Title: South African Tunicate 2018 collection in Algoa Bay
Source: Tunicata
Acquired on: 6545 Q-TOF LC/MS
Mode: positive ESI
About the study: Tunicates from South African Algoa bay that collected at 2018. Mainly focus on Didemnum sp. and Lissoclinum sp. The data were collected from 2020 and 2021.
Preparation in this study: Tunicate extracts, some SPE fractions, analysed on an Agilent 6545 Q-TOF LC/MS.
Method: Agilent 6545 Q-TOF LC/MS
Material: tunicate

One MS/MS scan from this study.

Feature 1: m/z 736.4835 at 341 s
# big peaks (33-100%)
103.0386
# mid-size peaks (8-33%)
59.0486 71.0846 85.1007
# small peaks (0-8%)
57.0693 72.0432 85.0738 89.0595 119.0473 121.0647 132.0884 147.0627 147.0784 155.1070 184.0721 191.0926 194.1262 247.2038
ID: Ion formula C37H70NO13+; adduct and structure open. (p = 0.95).
Peak assignments: 57.0693: C4H9+; 59.0486: C3H7O+; 71.0846: C5H11+; 85.1007: C6H13+; 89.0595: C4H9O2+; 103.0386: C4H7O3+; 121.0647: C8H9O+; 155.1070: C9H15O2+
Structure candidates for C37H66O13 [M+NH4]+, most likely first: CCCCCCCCCc1ccc(OCCOCCOCCOCCOCCOCCOCCOCCOCCOCCOCC(=O)O)cc1: 15%; CCC(C)CCC(CC)c1ccc(OCCOCCOCCOCCOCCOCCOCCOCCOCCOCCOCC(=O)O)cc1: 4%; not listed: 81%
